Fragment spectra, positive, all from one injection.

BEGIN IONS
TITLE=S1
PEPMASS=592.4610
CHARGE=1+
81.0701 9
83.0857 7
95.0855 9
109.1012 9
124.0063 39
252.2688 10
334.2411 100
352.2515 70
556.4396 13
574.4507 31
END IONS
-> Likely formula C32H65NO6S ([M+H]+, ion C32H66NO6S+). Likely class: Fatty Acyls. Retention time: 601 s.
Peak assignments: 81.0701 C6H9+ | 83.0857 C6H11+ | 95.0855 C7H11+ | 109.1012 C8H13+ | 124.0063 C2H6NO3S+ | 252.2688 C17H34N+ | 334.2411 C17H36NO3S+ | 352.2515 C17H38NO4S+ | 556.4396 C32H62NO4S+ loss of 2 H2O | 574.4507 C32H64NO5S+ loss of H2O
Ranked candidates for C32H65NO6S [M+H]+: 0.23 CC(C)CCCCCCCCCCCC(O)C(CS(=O)(=O)O)NC(=O)C(O)CCCCCCCCCCC(C)C | 0.03 CCCCCCCCCCCCCCC(O)C(CS(=O)(=O)O)NC(=O)C(O)CCCCCCCCCCCCC | 0.74 something else

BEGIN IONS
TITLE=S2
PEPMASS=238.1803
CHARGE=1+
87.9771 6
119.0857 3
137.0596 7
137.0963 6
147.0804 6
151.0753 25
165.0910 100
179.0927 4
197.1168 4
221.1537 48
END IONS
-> The ion is C14H24NO2+. Retention time: 614 s.
Peak assignments: 137.0596 C8H9O2+ loss of C6H15N | 137.0963 C9H13O+ loss of C5H11NO | 151.0753 C9H11O2+ loss of C5H13N | 165.0910 C10H13O2+ loss of C4H11N | 221.1537 C14H21O2+ loss of NH3

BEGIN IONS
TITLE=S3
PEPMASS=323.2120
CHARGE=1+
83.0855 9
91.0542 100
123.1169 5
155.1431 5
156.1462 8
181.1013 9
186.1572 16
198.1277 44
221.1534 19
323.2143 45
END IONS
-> Likely formula C21H26N2O ([M+H]+, ion C21H27N2O+). Likely class: Benzene and substituted derivatives. Retention time: 620 s.
Peak assignments: 83.0855 C6H11+ | 91.0542 C7H7+ | 123.1169 C9H15+ | 155.1431 C10H19O+ loss of C11H8N2 | 181.1013 C14H13+ loss of C7H14N2O | 198.1277 C14H16N+ loss of C7H11NO | 323.2143 precursor
Ranked candidates for C21H26N2O [M+H]+: 0.33 3-Cyclohexyl-1,1-dibenzylurea, O=C(NC1CCCCC1)N(Cc1ccccc1)Cc1ccccc1 | 0.67 something else

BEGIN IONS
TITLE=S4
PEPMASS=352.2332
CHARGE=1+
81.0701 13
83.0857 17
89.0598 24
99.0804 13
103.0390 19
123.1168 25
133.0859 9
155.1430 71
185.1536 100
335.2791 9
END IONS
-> Likely formula C16H30O7 ([M+NH4]+, ion C16H34NO7+). Likely class: Carboxylic acids and derivatives. Retention time: 622 s.
Peak assignments: 81.0701 C6H9+ | 83.0857 C6H11+ | 89.0598 C4H9O2+ | 99.0804 C6H11O+ | 103.0390 C4H7O3+ | 123.1168 C9H15+ | 133.0859 C6H13O3+ | 155.1430 C10H19O+ loss of C6H15NO6 | 185.1536 C11H21O2+ loss of C5H13NO5

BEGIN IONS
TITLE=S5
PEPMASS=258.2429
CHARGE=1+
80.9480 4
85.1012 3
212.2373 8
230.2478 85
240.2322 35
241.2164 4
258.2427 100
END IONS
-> Likely formula C15H31NO2 ([M+H]+, ion C15H32NO2+). Retention time: 623 s.
Peak assignments: 85.1012 C6H13+ loss of C9H19NO2 | 212.2373 C14H30N+ loss of CH2O2 | 230.2478 C14H32NO+ loss of CO | 240.2322 C15H30NO+ loss of H2O | 241.2164 C15H29O2+ loss of NH3 | 258.2427 precursor

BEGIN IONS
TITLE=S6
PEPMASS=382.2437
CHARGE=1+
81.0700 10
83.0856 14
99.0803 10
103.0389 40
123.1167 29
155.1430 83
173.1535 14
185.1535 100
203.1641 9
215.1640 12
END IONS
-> Likely formula C17H32O8 ([M+NH4]+, ion C17H36NO8+). Retention time: 624 s.
Peak assignments: 81.0700 C6H9+ | 83.0856 C6H11+ | 99.0803 C6H11O+ | 103.0389 C4H7O3+ | 123.1167 C9H15+ | 155.1430 C10H19O+ | 173.1535 C10H21O2+ | 185.1535 C11H21O2+ loss of C6H15NO6 | 203.1641 C11H23O3+ loss of C6H13NO5 | 215.1640 C12H23O3+ loss of C5H13NO5

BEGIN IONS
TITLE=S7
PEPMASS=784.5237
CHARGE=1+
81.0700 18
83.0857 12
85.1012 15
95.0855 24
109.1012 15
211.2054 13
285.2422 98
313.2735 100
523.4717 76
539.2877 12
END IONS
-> Fragments are those of a sulfoquinovosyldiacylglycerol. Mass fits SQDG 14:0_16:0, C39H74O12S, as [M+NH4]+. Branching and the place of the chain on the backbone are not determined. Retention time: 631 s.
Peak assignments: 81.0700 C6H9+ | 83.0857 C6H11+ | 85.1012 C6H13+ | 95.0855 C7H11+ | 109.1012 C8H13+ | 211.2054 C14H27O+ | 285.2422 C17H33O3+ | 313.2735 C19H37O3+ | 523.4717 C33H63O4+ | 539.2877 C25H47O10S+

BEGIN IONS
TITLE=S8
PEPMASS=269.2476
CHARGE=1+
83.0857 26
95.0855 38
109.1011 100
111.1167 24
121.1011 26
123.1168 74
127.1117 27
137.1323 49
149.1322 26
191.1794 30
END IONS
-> Likely formula C17H32O2 ([M+H]+, ion C17H33O2+). Retention time: 633 s.
Peak assignments: 83.0857 C6H11+ loss of C11H22O2 | 95.0855 C7H11+ loss of C10H22O2 | 109.1011 C8H13+ loss of C9H20O2 | 111.1167 C8H15+ loss of C9H18O2 | 121.1011 C9H13+ loss of C8H20O2 | 123.1168 C9H15+ loss of C8H18O2 | 127.1117 C8H15O+ loss of C9H18O | 137.1323 C10H17+ loss of C7H16O2 | 191.1794 C14H23+ loss of C3H10O2

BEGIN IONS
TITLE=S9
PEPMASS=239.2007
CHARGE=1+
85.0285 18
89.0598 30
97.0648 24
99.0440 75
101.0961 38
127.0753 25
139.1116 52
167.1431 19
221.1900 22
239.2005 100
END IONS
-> The ion is C15H27O2+. Retention time: 639 s.
Peak assignments: 85.0285 C4H5O2+ loss of C11H22 | 97.0648 C6H9O+ loss of C9H18O | 99.0440 C5H7O2+ loss of C10H20 | 101.0961 C6H13O+ loss of C9H14O | 127.0753 C7H11O2+ loss of C8H16 | 139.1116 C9H15O+ loss of C6H12O | 167.1431 C11H19O+ loss of C4H8O | 221.1900 C15H25O+ loss of H2O | 239.2005 precursor

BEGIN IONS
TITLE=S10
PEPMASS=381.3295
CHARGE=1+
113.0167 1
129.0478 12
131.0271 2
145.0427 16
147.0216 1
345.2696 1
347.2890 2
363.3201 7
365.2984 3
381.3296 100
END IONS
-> Not annotated. Retention time: 643 s.

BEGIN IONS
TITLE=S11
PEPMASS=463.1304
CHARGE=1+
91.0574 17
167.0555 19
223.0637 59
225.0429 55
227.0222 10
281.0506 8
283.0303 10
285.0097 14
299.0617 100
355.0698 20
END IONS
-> The ion is C23H22F3N2O3S+. Retention time: 655 s.
Peak assignments: 91.0574 C4H11S+ | 299.0617 C16H9F2N2O2+ loss of C7H13FOS

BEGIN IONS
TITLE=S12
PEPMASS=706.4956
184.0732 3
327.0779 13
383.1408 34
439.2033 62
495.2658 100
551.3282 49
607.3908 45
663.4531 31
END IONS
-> Not annotated. Retention time: 657 s.

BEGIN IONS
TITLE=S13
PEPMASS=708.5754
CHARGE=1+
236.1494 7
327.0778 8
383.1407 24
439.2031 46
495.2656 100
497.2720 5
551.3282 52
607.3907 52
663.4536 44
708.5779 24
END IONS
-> Lipid: DGTS 32:2 (C42H77NO7, [M+H]+). Sum composition; the individual chains are not resolved. Retention time: 659 s.
Peak assignments: 236.1494 C10H22NO5+ | 708.5779 precursor

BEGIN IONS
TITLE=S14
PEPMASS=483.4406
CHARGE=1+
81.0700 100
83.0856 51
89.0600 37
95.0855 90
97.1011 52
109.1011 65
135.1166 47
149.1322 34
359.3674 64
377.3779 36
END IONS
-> Likely formula C30H58O4 ([M+H]+, ion C30H59O4+). Likely class: Glycerolipids. Retention time: 660 s.
Peak assignments: 81.0700 C6H9+ | 83.0856 C6H11+ | 95.0855 C7H11+ | 97.1011 C7H13+ | 109.1011 C8H13+ | 135.1166 C10H15+ | 149.1322 C11H17+ | 377.3779 C26H49O+ loss of C4H10O3

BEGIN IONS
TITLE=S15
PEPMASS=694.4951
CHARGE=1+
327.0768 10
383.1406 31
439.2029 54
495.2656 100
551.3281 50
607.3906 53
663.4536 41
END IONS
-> Unknown. Retention time: 670 s.

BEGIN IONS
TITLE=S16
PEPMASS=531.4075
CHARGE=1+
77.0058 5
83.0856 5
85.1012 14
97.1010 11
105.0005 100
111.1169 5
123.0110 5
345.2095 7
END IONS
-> Likely formula C30H58O5S ([M+H]+, ion C30H59O5S+). Likely class: Carboxylic acids and derivatives. Retention time: 680 s.
Peak assignments: 77.0058 C2H5OS+ | 83.0856 C6H11+ | 85.1012 C6H13+ | 97.1010 C7H13+ | 105.0005 C3H5O2S+ | 111.1169 C8H15+ | 123.0110 C3H7O3S+ | 345.2095 C18H33O4S+ loss of C12H26O
Ranked candidates for C30H58O5S [M+H]+: 0.44 Didodecyl 3,3'-sulphinylbispropionate, CCCCCCCCCCCCOC(=O)CC[S+]([O-])CCC(=O)OCCCCCCCCCCCC | 0.04 CCCCCCCCCCCCOC(=O)CCSCCC(=O)OCCCCCCC(O)CCCCC | 0.03 CCCCCCCCCCCCOC(=O)CCSCC(O)C(=O)OCCCCCCCCCCCC | 0.03 CCCCCCCCCCCCOC(=O)CCSCCC(=O)OCCCCCCCCCCCCO (in silico) | 0.46 something else

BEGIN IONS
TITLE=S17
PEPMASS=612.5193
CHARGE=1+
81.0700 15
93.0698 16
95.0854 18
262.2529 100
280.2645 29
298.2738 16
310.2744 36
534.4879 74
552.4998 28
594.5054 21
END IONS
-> Likely formula C36H69NO6 ([M+H]+, ion C36H70NO6+). Retention time: 681 s.
Peak assignments: 81.0700 C6H9+ | 93.0698 C7H9+ | 95.0854 C7H11+ | 262.2529 C18H32N+ | 298.2738 C18H36NO2+ | 310.2744 C19H36NO2+ | 534.4879 C34H64NO3+ loss of C2H6O3 | 552.4998 C34H66NO4+ loss of C2H4O2

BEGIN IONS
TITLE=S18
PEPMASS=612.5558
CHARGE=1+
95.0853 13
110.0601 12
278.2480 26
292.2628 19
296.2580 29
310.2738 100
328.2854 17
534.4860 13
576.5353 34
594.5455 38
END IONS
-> Likely formula C37H73NO5 ([M+H]+, ion C37H74NO5+). Retention time: 685 s.
Peak assignments: 95.0853 C7H11+ | 110.0601 C6H8NO+ | 278.2480 C18H32NO+ | 292.2628 C19H34NO+ | 296.2580 C18H34NO2+ | 310.2738 C19H36NO2+ | 328.2854 C19H38NO3+ | 534.4860 C34H64NO3+ loss of C3H10O2 | 576.5353 C37H70NO3+ loss of 2 H2O | 594.5455 C37H72NO4+ loss of H2O

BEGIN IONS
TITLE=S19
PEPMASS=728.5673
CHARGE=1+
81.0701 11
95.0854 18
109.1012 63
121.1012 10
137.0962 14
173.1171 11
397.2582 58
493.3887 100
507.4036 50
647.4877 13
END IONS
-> Likely formula C41H74O9 ([M+NH4]+, ion C41H78NO9+). Retention time: 689 s.
Peak assignments: 81.0701 C6H9+ | 95.0854 C7H11+ | 109.1012 C8H13+ | 121.1012 C9H13+ | 137.0962 C9H13O+ | 173.1171 C9H17O3+ | 397.2582 C22H37O6+ | 493.3887 C30H53O5+ | 507.4036 C31H55O5+ | 647.4877 C39H67O7+ loss of C2H11NO2

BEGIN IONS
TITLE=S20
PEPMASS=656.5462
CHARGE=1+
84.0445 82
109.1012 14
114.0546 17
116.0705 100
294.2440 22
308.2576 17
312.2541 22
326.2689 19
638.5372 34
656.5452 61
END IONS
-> Likely formula C38H73NO7 ([M+H]+, ion C38H74NO7+). Retention time: 698 s.
Peak assignments: 84.0445 C4H6NO+ | 109.1012 C8H13+ | 114.0546 C5H8NO2+ | 116.0705 C5H10NO2+ | 308.2576 C19H34NO2+ | 312.2541 C18H34NO3+ | 326.2689 C19H36NO3+ | 638.5372 C38H72NO6+ loss of H2O | 656.5452 precursor

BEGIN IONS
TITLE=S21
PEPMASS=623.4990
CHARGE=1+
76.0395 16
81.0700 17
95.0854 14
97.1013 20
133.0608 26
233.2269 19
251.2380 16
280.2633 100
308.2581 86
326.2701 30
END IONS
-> Likely formula C36H66N2O6 ([M+H]+, ion C36H67N2O6+). Likely class: Carboxylic acids and derivatives. Retention time: 701 s.
Peak assignments: 76.0395 C2H6NO2+ | 81.0700 C6H9+ | 95.0854 C7H11+ | 97.1013 C7H13+ | 133.0608 C4H9N2O3+ | 233.2269 C17H29+ | 280.2633 C18H34NO+ | 308.2581 C19H34NO2+
Ranked candidates for C36H66N2O6 [M+H]+: 0.16 CC(C)CCCCCCCC=CCCC(=O)OC(CCCCCCCCCCCC(C)C)CC(=O)NCC(=O)NCC(=O)O (in silico) | 0.84 something else

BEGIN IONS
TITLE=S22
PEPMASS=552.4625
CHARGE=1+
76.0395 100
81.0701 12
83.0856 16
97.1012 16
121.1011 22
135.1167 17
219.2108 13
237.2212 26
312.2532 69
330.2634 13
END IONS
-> The ion is C33H62NO5+. Likely class: Carboxylic acids and derivatives. Retention time: 706 s.
Peak assignments: 76.0395 C2H6NO2+ | 81.0701 C6H9+ | 83.0856 C6H11+ | 97.1012 C7H13+ | 121.1011 C9H13+ | 135.1167 C10H15+ | 219.2108 C16H27+ | 237.2212 C16H29O+ | 312.2532 C18H34NO3+ | 330.2634 C18H36NO4+

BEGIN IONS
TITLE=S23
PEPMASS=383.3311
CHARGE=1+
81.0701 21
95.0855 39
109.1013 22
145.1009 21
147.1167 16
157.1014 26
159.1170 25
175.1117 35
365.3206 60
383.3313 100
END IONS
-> The ion is C27H43O+. Likely class: Steroids and steroid derivatives. Retention time: 707 s.
Peak assignments: 81.0701 C6H9+ | 95.0855 C7H11+ | 109.1013 C8H13+ | 145.1009 C11H13+ | 147.1167 C11H15+ | 157.1014 C12H13+ | 159.1170 C12H15+ | 175.1117 C12H15O+ | 365.3206 C27H41+ loss of H2O | 383.3313 precursor

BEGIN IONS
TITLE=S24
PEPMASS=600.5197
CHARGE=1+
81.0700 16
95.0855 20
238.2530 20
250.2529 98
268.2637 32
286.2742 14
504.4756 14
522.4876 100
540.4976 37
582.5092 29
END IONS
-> Likely formula C35H69NO6 ([M+H]+, ion C35H70NO6+). Retention time: 708 s.
Peak assignments: 81.0700 C6H9+ | 95.0855 C7H11+ | 238.2530 C16H32N+ | 250.2529 C17H32N+ | 268.2637 C17H34NO+ | 286.2742 C17H36NO2+ | 504.4756 C33H62NO2+ loss of C2H8O4 | 522.4876 C33H64NO3+ loss of C2H6O3 | 540.4976 C33H66NO4+ loss of C2H4O2 | 582.5092 C35H68NO5+ loss of H2O

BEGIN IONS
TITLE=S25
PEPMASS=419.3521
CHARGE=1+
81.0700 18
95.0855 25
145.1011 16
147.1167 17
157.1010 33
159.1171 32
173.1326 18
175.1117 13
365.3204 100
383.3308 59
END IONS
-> Likely formula C27H46O3 ([M+H]+, ion C27H47O3+). Likely class: Steroids and steroid derivatives. Retention time: 708 s.
Peak assignments: 81.0700 C6H9+ | 95.0855 C7H11+ | 145.1011 C11H13+ | 147.1167 C11H15+ | 157.1010 C12H13+ | 159.1171 C12H15+ | 173.1326 C13H17+ | 175.1117 C12H15O+ | 365.3204 C27H41+ loss of 3 H2O | 383.3308 C27H43O+ loss of 2 H2O

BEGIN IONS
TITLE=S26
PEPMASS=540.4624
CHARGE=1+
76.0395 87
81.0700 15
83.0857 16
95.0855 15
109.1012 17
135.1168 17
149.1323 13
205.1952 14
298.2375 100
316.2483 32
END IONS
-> The ion is C32H62NO5+. Likely class: Carboxylic acids and derivatives. Retention time: 709 s.
Peak assignments: 76.0395 C2H6NO2+ | 81.0700 C6H9+ | 83.0857 C6H11+ | 95.0855 C7H11+ | 109.1012 C8H13+ | 135.1168 C10H15+ | 149.1323 C11H17+ | 205.1952 C15H25+ | 298.2375 C17H32NO3+ | 316.2483 C17H34NO4+

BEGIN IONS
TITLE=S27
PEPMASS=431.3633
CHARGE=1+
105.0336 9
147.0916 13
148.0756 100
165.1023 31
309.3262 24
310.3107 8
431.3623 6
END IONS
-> Likely formula C27H46N2O2 ([M+H]+, ion C27H47N2O2+). Likely class: Benzene and substituted derivatives. Retention time: 714 s.
Peak assignments: 105.0336 C7H5O+ | 147.0916 C9H11N2+ | 148.0756 C9H10NO+ | 165.1023 C9H13N2O+ | 309.3262 C20H41N2+ loss of C7H6O2 | 310.3107 C20H40NO+ loss of C7H7NO | 431.3623 precursor

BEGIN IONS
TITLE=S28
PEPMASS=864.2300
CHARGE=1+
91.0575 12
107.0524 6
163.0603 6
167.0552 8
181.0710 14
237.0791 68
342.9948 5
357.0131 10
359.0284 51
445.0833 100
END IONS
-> Unknown. Retention time: 719 s.

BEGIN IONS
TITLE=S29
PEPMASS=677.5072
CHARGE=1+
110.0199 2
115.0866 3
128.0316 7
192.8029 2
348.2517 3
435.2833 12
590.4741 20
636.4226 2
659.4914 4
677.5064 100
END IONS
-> Likely formula C37H70N2O7 ([M+Na]+, ion C37H70N2NaO7+). Retention time: 739 s.
Peak assignments: 115.0866 C5H11N2O+ | 128.0316 C3H7NNaO3+ | 348.2517 C19H35NNaO3+ | 435.2833 C22H40N2NaO5+ | 590.4741 C34H65NNaO5+ loss of C3H5NO2 | 677.5064 precursor
Ranked candidates for C37H70N2O7 [M+Na]+: 0.50 CC(C)CCCCCCCCCCCC(=O)OC(CCCCCCCCCCCC(C)C)CC(=O)NCC(=O)NC(CO)C(=O)O | 0.11 NAGlySer 15:0/17:0, CCCCCCCCCCCCCCC(=O)OC(CCCCCCCC)CCCCCCCC(=O)NCC(=O)NC(CO)C(=O)O | 0.04 CCCC(C)CCCCCCCCCC(CC(=O)NCC(=O)NC(CO)C(=O)O)OC(=O)CCCCCCCCCCCC(C)C | 0.35 something else

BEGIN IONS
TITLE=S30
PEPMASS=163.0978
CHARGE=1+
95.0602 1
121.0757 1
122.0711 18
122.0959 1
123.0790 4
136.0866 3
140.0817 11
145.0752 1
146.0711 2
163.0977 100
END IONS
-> The ion is C8H11N4+. Retention time: 739 s.
Peak assignments: 95.0602 C5H7N2+ loss of C3H4N2 | 121.0757 C7H9N2+ loss of CH2N2 | 122.0711 C6H8N3+ loss of C2H3N | 123.0790 C6H9N3+• | 136.0866 C7H10N3+ loss of HCN | 146.0711 C8H8N3+ loss of NH3 | 163.0977 precursor

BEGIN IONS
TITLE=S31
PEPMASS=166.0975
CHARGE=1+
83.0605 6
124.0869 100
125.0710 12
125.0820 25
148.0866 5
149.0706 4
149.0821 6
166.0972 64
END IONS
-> Likely formula C8H11N3O ([M+H]+, ion C8H12N3O+). Retention time: 740 s.
Peak assignments: 83.0605 C4H7N2+ loss of C4H5NO | 124.0869 C6H10N3+ loss of C2H2O | 125.0710 C6H9N2O+ loss of C2H3N | 148.0866 C8H10N3+ loss of H2O | 149.0706 C8H9N2O+ loss of NH3 | 166.0972 precursor
Ranked candidates for C8H11N3O [M+H]+: 0.09 N-(2,5-dimethylpyrimidin-4-yl)acetamide, CC(=O)Nc1nc(C)ncc1C (in silico) | 0.04 CC(=O)Nc1cnc(C)nc1C (in silico) | 0.04 CC(=O)Nc1nc(C)cnc1C (in silico) | 0.83 something else

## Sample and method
Instrument: Q Exactive
Study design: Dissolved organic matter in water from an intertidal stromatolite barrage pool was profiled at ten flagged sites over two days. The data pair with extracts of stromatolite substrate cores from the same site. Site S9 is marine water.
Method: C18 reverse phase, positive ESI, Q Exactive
Run type: blank
Title: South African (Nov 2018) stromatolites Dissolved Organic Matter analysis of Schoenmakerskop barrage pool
